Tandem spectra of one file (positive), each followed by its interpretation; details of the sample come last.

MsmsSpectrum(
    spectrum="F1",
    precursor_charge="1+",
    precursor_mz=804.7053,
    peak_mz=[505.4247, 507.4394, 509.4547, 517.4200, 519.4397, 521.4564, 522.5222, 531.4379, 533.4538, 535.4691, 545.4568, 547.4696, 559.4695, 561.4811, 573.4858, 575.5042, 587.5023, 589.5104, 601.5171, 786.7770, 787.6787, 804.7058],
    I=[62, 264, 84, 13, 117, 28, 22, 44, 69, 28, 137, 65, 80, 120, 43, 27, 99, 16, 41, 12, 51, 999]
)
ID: Lipid: TG 47:3 (C50H90O6, [M+NH4]+). Observed at 9.8 min.
Peaks:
  505.4247 C32H57O4+
  507.4394 C32H59O4+
  509.4547 C32H61O4+
  519.4397 C33H59O4+
  521.4564 C33H61O4+
  522.5222 C34H68NO2+
  531.4379 C34H59O4+
  533.4538 C34H61O4+
  535.4691 C34H63O4+
  545.4568 C35H61O4+
  547.4696 C35H63O4+
  559.4695 C36H63O4+
  573.4858 C37H65O4+
  575.5042 C37H67O4+
  587.5023 C38H67O4+
  601.5171 C39H69O4+
  787.6787 C50H91O6+ loss of NH3
  804.7058 C50H94NO6+ precursor

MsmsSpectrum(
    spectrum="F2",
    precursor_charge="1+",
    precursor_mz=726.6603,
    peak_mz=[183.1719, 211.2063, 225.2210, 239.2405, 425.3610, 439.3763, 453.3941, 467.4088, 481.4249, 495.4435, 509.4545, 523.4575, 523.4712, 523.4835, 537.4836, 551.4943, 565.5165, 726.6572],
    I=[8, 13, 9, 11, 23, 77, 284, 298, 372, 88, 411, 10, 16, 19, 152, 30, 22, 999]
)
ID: Lipid: TG 41:0 (C44H84O6, [M+NH4]+). Observed at 9.6 min.
Peaks:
  425.3610 C26H49O4+
  439.3763 C27H51O4+
  453.3941 C28H53O4+
  467.4088 C29H55O4+
  481.4249 C30H57O4+
  495.4435 C31H59O4+
  509.4545 C32H61O4+
  565.5165 C36H69O4+
  726.6572 C44H88NO6+ precursor

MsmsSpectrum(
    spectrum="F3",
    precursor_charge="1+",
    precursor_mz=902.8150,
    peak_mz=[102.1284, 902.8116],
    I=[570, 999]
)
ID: The ion is C57H108NO6+. Observed at 10.0 min.

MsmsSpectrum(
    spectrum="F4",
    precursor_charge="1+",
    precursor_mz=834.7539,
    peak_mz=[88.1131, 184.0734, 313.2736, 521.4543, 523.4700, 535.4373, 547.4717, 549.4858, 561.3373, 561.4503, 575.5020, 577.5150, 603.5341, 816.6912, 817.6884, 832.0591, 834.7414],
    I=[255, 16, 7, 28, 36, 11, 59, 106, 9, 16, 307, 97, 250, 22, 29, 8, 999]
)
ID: The ion is C52H100NO6+. Likely class: Glycerolipids. Observed at 9.6 min.
Peaks:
  521.4543 C33H61O4+
  523.4700 C33H63O4+
  547.4717 C35H63O4+
  549.4858 C35H65O4+
  575.5020 C37H67O4+
  577.5150 C37H69O4+
  603.5341 C39H71O4+

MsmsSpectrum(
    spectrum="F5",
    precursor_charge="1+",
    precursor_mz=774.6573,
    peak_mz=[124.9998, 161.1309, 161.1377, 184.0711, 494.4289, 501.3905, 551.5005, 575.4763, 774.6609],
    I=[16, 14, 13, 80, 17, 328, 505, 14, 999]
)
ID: C48H88NO6+; most likely C48H84O6 as [M+NH4]+. No structure assigned. Likely class: Glycerolipids. Observed at 9.6 min.
Peaks:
  501.3905 C32H53O4+
  551.5005 C35H67O4+
  774.6609 C48H88NO6+ precursor
Chance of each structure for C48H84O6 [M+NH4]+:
  30% CCCCCCCCCCCCCCCC(=O)OCC(COC(=O)CCCCCCCCCCCCCCC)OC(=O)C(C)c1ccc(CC(C)C)cc1
  5% CCCCCCCCCCCCCCCC(=O)OCC(COC(=O)C(C)c1ccc(CC(C)C)cc1)OC(=O)CCCCCCCCCCCCCCC (in silico)
  65% none of these

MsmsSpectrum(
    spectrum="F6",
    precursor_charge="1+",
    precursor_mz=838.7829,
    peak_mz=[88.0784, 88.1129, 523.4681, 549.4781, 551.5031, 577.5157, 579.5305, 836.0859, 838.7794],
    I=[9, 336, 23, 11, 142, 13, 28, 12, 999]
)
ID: The ion is C52H104NO6+. Observed at 10.1 min.
Peaks:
  551.5031 C35H67O4+
  838.7794 C52H104NO6+ precursor

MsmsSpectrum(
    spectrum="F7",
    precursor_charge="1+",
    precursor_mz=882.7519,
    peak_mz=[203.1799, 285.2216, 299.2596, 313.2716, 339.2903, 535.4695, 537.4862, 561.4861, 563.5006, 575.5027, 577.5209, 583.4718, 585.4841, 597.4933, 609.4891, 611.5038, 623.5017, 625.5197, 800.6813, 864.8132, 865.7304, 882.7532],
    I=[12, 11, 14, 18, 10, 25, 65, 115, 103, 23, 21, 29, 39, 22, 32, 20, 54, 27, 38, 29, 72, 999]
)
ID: The ion is C56H100NO6+. Observed at 10.1 min.
Peaks:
  203.1799 C15H23+
  285.2216 C20H29O+
  299.2596 C18H35O3+
  313.2716 C19H37O3+
  339.2903 C21H39O3+
  535.4695 C34H63O4+
  537.4862 C34H65O4+
  561.4861 C36H65O4+
  563.5006 C36H67O4+
  575.5027 C37H67O4+
  577.5209 C37H69O4+
  583.4718 C38H63O4+
  585.4841 C38H65O4+
  609.4891 C40H65O4+
  611.5038 C40H67O4+
  623.5017 C41H67O4+
  625.5197 C41H69O4+
  800.6813 C50H90NO6+ loss of C6H10
  865.7304 C56H97O6+ loss of NH3
  882.7532 C56H100NO6+ precursor

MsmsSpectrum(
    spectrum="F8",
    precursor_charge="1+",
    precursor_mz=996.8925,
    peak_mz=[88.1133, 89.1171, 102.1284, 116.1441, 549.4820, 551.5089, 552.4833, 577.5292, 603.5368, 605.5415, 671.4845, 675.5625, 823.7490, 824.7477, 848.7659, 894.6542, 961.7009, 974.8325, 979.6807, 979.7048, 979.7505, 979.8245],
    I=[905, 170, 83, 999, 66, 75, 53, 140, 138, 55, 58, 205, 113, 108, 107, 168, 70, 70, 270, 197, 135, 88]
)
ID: The ion is C64H118NO6+. Observed at 10.4 min.
Peaks:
  603.5368 C39H71O4+
  823.7490 C55H99O4+
  824.7477 C54H98NO4+
  848.7659 C53H102NO6+

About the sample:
Sample origin: Homo sapiens
Clinical group: metabolic syndrome
Material: plasma
Time: visit 3
Title: Metabolomics Workbench ST000663 - GNPS - Metabolic Syndrome Plasma Lipidomics
Tags: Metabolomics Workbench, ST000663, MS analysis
